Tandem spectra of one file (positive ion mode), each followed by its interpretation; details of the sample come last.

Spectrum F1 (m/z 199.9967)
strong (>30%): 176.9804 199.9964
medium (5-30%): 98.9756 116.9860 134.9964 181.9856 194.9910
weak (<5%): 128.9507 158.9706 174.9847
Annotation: No annotation. RT = 0.6 min

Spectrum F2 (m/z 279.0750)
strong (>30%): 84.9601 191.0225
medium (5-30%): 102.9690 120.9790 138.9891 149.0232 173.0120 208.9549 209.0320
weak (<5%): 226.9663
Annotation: Unknown. RT = 0.6 min

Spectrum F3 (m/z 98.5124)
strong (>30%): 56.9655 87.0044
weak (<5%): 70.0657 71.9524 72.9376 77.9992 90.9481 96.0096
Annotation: Not annotated. RT = 0.7 min

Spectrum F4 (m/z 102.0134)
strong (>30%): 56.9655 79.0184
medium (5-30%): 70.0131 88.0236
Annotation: No annotation. RT = 1.6 min

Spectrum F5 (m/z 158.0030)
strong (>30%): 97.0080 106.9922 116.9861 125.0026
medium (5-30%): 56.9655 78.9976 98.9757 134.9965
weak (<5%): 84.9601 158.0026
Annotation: No annotation. RT = 1.7 min

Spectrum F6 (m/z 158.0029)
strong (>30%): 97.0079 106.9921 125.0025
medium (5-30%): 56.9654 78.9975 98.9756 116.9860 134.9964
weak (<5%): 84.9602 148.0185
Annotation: Unassigned. RT = 1.8 min

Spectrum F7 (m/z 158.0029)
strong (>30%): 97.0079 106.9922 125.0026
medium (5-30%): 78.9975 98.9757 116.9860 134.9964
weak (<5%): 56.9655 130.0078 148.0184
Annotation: Unknown. RT = 2.0 min

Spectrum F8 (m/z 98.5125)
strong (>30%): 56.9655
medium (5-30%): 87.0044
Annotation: Unassigned. RT = 2.3 min

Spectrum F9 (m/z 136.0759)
strong (>30%): 91.0546 [C7H7+ (loss of CH3NO)] 136.0763 [C8H10NO+ precursor]
medium (5-30%): 118.0652 [C8H8N+ (loss of H2O)]
weak (<5%): 50.9615 56.9655 69.0030 84.9066 99.9278 119.0487
Annotation: Composition C8H10NO+; not identified further. Class: Benzene and substituted derivatives. Estimated probability 1.00. RT = 2.4 min

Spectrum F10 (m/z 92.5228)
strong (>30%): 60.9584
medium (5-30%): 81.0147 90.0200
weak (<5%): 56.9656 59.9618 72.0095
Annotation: Not annotated. RT = 2.5 min

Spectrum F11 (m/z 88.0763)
strong (>30%): 70.0657 [C4H8N+ (loss of H2O)] 88.0761 [C4H10NO+ precursor]
medium (5-30%): 60.0451 [C2H6NO+ (loss of C2H4)] 71.0132
weak (<5%): 54.0079 56.9654 58.0659 [C3H8N+ (loss of CH2O)] 69.9523 71.0497 [C4H7O+ (loss of NH3)] 71.0861
Annotation: Likely formula C4H9NO ([M+H]+, ion C4H10NO+). Estimated probability 0.95. RT = 2.7 min.
Ranked candidates for C4H9NO [M+H]+: 2-(1-Aziridinyl)ethanol, OCCN1CC1 0.09 | pyrrolidin-3-ol, OC1CCNC1 0.04 | none of these 0.87

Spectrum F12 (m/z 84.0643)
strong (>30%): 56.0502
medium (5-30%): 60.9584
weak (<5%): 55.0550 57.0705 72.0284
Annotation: Unknown. RT = 2.8 min

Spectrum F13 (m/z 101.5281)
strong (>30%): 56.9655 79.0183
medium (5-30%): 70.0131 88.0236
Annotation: Unassigned. RT = 2.9 min

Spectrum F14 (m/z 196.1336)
strong (>30%): 109.0650 [C7H9O+ (loss of C4H9NO)] 137.0960 [C9H13O+ (loss of C2H5NO)] 154.1226 [C9H16NO+ (loss of C2H2O)] 196.1340 [C11H18NO2+ precursor]
medium (5-30%): 56.9654 72.9376 109.1015 [C8H13+ (loss of C3H5NO2)] 113.9640 136.1119 [C9H14N+ (loss of C2H4O2)] 161.9575
Annotation: Composition C11H18NO2+; not identified further. Estimated probability 1.00. RT = 3.0 min

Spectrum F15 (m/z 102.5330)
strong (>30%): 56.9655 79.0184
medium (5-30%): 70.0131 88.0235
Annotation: Unknown. RT = 3.6 min

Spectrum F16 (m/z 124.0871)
strong (>30%): 124.0870 [C6H10N3+ precursor]
medium (5-30%): 83.0609 [C4H7N2+ (loss of C2H3N)] 96.0447
weak (<5%): 66.0344 [C4H4N+ (loss of C2H6N2)] 80.0500 [C5H6N+ (loss of CH4N2)] 101.0255 101.0316 107.0606 [C6H7N2+ (loss of NH3)] 112.0394 119.0357
Annotation: Composition C6H10N3+; not identified further. Class: Diazines. Estimated probability 1.00. RT = 3.6 min

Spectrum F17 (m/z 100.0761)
strong (>30%): 55.0550 [C4H7+ (loss of CH3NO)] 57.0706 [C4H9+ (loss of HNCO)] 83.0496 [C5H7O+ (loss of NH3)] 100.0760 [C5H10NO+ precursor]
medium (5-30%): 58.9615 72.0812 [C4H10N+ (loss of CO)] 83.0132
weak (<5%): 55.0186 [C3H3O+ (loss of C2H7N)] 82.0656 [C5H8N+ (loss of H2O)] 83.0859
Annotation: Composition C5H10NO+; not identified further. Estimated probability 1.00. RT = 3.7 min

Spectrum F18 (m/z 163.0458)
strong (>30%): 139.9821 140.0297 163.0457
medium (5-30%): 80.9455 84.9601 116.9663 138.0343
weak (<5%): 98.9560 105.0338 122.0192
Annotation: Not annotated. RT = 4.0 min

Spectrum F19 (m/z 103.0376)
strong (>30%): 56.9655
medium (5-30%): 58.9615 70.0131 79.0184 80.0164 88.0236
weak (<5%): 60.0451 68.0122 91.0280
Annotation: Unassigned. RT = 4.0 min

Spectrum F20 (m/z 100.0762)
strong (>30%): 55.0549 [C4H7+ (loss of CH3NO)] 57.0706 [C4H9+ (loss of HNCO)] 83.0496 [C5H7O+ (loss of NH3)] 100.0760 [C5H10NO+ precursor]
medium (5-30%): 58.9614 72.0813 [C4H10N+ (loss of CO)] 82.0292 83.0132 83.0244 83.0860
Annotation: Composition C5H10NO+; not identified further. Estimated probability 1.00. RT = 4.0 min

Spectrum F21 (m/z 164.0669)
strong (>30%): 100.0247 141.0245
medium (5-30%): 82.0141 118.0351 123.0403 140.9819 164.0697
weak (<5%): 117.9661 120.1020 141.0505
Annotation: No annotation. RT = 4.0 min

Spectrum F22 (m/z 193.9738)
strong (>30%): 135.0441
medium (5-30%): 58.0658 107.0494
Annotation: Unassigned. RT = 4.3 min

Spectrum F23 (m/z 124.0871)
strong (>30%): 124.0870 [C6H10N3+ precursor]
medium (5-30%): 83.0608 [C4H7N2+ (loss of C2H3N)]
weak (<5%): 80.0500 [C5H6N+ (loss of CH4N2)] 96.0448 101.0256 107.0606 [C6H7N2+ (loss of NH3)] 112.0392
Annotation: Composition C6H10N3+; not identified further. Class: Diazines. Estimated probability 1.00. RT = 4.4 min

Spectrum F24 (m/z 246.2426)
strong (>30%): 246.2423 [C14H32NO2+ precursor]
medium (5-30%): 70.0657 88.0761 106.0866 228.2322 [C14H30NO+ (loss of H2O)]
weak (<5%): 56.9655 57.0705 [C4H9+] 84.9600 102.0917 184.9404
Annotation: Composition C14H32NO2+; not identified further. Estimated probability 1.00. RT = 4.5 min

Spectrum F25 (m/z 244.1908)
strong (>30%): 226.1799 [C13H24NO2+ (loss of H2O)]
medium (5-30%): 55.0550 [C4H7+] 69.0705 [C5H9+] 81.0704 [C6H9+] 83.0859 [C6H11+] 95.0859 [C7H11+] 97.1014 [C7H13+] 107.0857 [C8H11+] 163.1481 [C12H19+ (loss of CH7NO3)] 180.1744 [C12H22N+ (loss of CH2O2 + H2O)]
Annotation: Likely formula C13H25NO3 ([M+H]+, ion C13H26NO3+). Class: Fatty Acyls. Estimated probability 0.98. RT = 4.5 min.
Ranked candidates for C13H25NO3 [M+H]+: 13-amino-13-oxotridecanoic acid, NC(=O)CCCCCCCCCCCC(=O)O (in silico) 0.21 | none of these 0.79

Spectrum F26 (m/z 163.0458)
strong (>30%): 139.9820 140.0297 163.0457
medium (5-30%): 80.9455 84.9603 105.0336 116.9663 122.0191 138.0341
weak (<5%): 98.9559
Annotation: Unassigned. RT = 4.6 min

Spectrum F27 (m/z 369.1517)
strong (>30%): 79.0548 [C6H7+] 107.0858 [C8H11+] 369.1515 [C16H26NaO8+ precursor]
medium (5-30%): 91.0546 [C7H7+] 309.1302 [C14H22NaO6+ (loss of C2H4O2)]
weak (<5%): 105.0703 [C8H9+] 125.0960 201.0140 219.7491 249.1093 [C12H18NaO4+]
Annotation: Likely formula C16H26O8 ([M+Na]+, ion C16H26NaO8+). Class: Carboxylic acids and derivatives. Estimated probability 0.97. RT = 4.7 min.
Ranked candidates for C16H26O8 [M+Na]+: 3,6,8-triacetyloxyoctyl acetate, CC(=O)OCCC(CCC(CCOC(C)=O)OC(C)=O)OC(C)=O 0.36 | [6-acetyloxy-2,5-bis(acetyloxymethyl)hexyl] acetate, CC(=O)OCC(CCC(COC(C)=O)COC(C)=O)COC(C)=O 0.07 | (3,5,6-triacetyloxy-2-methylheptyl) acetate, CC(=O)OCC(C)C(CC(OC(C)=O)C(C)OC(C)=O)OC(C)=O 0.06 | none of these 0.51

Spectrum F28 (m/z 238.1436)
strong (>30%): 178.1225 [C11H16NO+ (loss of C2H4O2)] 238.1433 [C13H20NO3+ precursor]
medium (5-30%): 109.0650 [C7H9O+] 136.1120 [C9H14N+] 137.0960 [C9H13O+]
weak (<5%): 94.0655 109.1013 119.0857 148.0755 150.1277
Annotation: Likely formula C13H19NO3 ([M+H]+, ion C13H20NO3+). Class: Azoles. Estimated probability 0.88. RT = 4.8 min

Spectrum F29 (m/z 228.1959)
strong (>30%): 55.0550 [C4H7+] 67.0549 [C5H7+] 81.0704 [C6H9+] 83.0860 [C6H11+] 95.0859 [C7H11+] 109.1014 [C8H13+] 175.1481 [C13H19+ (loss of 2 H2O + NH3)] 193.1587 [C13H21O+ (loss of H2O + NH3)]
medium (5-30%): 69.0705 [C5H9+] 97.1015 [C7H13+]
Annotation: Composition C13H26NO2+; not identified further. Estimated probability 1.00. RT = 4.9 min

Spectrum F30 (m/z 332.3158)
strong (>30%): 270.2788 [C17H36NO+ (loss of C2H6O2)] 332.3153 [C19H42NO3+ precursor]
medium (5-30%): 57.0706 [C4H9+] 70.0657 [C4H8N+] 88.0762 [C4H10NO+] 102.0917 [C5H12NO+]
weak (<5%): 58.0657 [C3H8N+] 71.0861 [C5H11+] 85.1014 314.3043
Annotation: Likely formula C19H41NO3 ([M+H]+, ion C19H42NO3+). Class: Organonitrogen compounds. Estimated probability 0.92. RT = 5.6 min.
Ranked candidates for C19H41NO3 [M+H]+: CCCCCCCCCCCCCN(CCO)CCOCCO (in silico) 0.20 | none of these 0.80

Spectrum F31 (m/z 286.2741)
strong (>30%): 268.2632 [C17H34NO+ (loss of H2O)] 286.2740 [C17H36NO2+ precursor]
medium (5-30%): 57.0700 [C4H9+] 58.0653 [C3H8N+] 86.0605 [C4H8NO+] 100.0761 [C5H10NO+] 262.9279
weak (<5%): 71.0861 [C5H11+] 252.9439 280.9388
Annotation: Likely formula C17H35NO2 ([M+H]+, ion C17H36NO2+). Estimated probability 0.89. RT = 5.6 min

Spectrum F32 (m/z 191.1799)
strong (>30%): 121.1013 [C9H13+ (loss of C5H10)] 135.1169 [C10H15+ (loss of C4H8)]
medium (5-30%): 83.0861 [C6H11+] 91.0548 [C7H7+] 93.0703 [C7H9+ (loss of C7H14)] 107.0858 [C8H11+ (loss of C6H12)] 119.0857 [C9H11+ (loss of C5H12)] 140.0298 167.9767 191.1794 [C14H23+ precursor]
Annotation: Composition C14H23+; not identified further. Estimated probability 1.00. RT = 5.7 min

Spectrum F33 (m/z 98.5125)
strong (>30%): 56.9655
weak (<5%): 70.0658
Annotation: No annotation. RT = 5.7 min

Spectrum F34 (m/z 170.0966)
strong (>30%): 170.0963 [C12H12N+ precursor]
medium (5-30%): 87.9562 92.0498 [C6H6N+ (loss of C6H6)] 93.0577 [C6H7N+•] 128.9509
weak (<5%): 86.9561 98.9757 105.9668 134.9966 146.9613
Annotation: Composition C12H12N+; not identified further. Class: Benzene and substituted derivatives. Estimated probability 1.00. RT = 5.8 min

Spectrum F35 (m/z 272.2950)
strong (>30%): 272.2944 [C17H38NO+ precursor]
medium (5-30%): 57.0706 [C4H9+] 62.0608 [C2H8NO+] 71.0861 [C5H11+] 84.9602 85.1015 [C6H13+]
weak (<5%): 164.9168 192.9108 210.9214 254.2469
Annotation: Likely formula C17H37NO ([M+H]+, ion C17H38NO+). Estimated probability 0.98. RT = 5.9 min.
Ranked candidates for C17H37NO [M+H]+: CCCCCCCCCCCCCC(C)NCCO (in silico) 0.12 | 2-pentadecoxyethanamine, CCCCCCCCCCCCCCCOCCN 0.10 | none of these 0.78

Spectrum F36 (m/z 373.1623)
strong (>30%): 373.1617 [C19H26NaO6+ precursor]
medium (5-30%): 67.0547 [C5H7+] 91.0546 [C7H7+] 129.0697 [C10H9+] 171.1169 [C13H15+] 313.1393
weak (<5%): 58.9437 117.0704 [C9H9+] 143.0854 [C11H11+] 357.2134
Annotation: Likely formula C19H26O6 ([M+Na]+, ion C19H26NaO6+). Estimated probability 0.98. RT = 5.9 min

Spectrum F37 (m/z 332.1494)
strong (>30%): 105.0338 [C7H5O+ benzoyl] 149.0597 [C9H9O2+]
medium (5-30%): 57.0707 [C4H9+] 69.9510 88.0761
weak (<5%): 71.0862 [C5H11+]
Annotation: Best structure, with high confidence: Diethylene glycol dibenzoate, O=C(OCCOCCOC(=O)c1ccccc1)c1ccccc1 (C18H18O5, [M+NH4]+). Class: Benzene and substituted derivatives. Estimated probability 0.92. RT = 5.9 min.
Ranked candidates for C18H18O5 [M+NH4]+: Diethylene glycol dibenzoate, O=C(OCCOCCOC(=O)c1ccccc1)c1ccccc1 0.92 | none of these 0.08

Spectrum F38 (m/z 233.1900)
strong (>30%): 233.1898 [C16H25O+ precursor]
medium (5-30%): 57.0706 [C4H9+] 217.1586 [C15H21O+ (loss of CH4)]
weak (<5%): 56.9655 84.9604 133.1015 [C10H13+] 161.0959 [C11H13O+ (loss of C5H12)] 177.9519 189.1237 201.1285
Annotation: Composition C16H25O+; not identified further. Estimated probability 0.99. RT = 6.0 min

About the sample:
Instrument: Q Exactive Plus
Study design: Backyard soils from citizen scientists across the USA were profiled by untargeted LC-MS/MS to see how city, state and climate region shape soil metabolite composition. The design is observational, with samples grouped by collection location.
Sample metadata: extract: methanol/dichloromethane/ethyl acetate/acetonitrile 1:1:1:1; setting: city: St. Petersburg; method: C18 reverse phase, positive mode, Q Exactive Plus; material: backyard soil; state: FL
Title: Universtiy of Oklahoma USA soils 2019
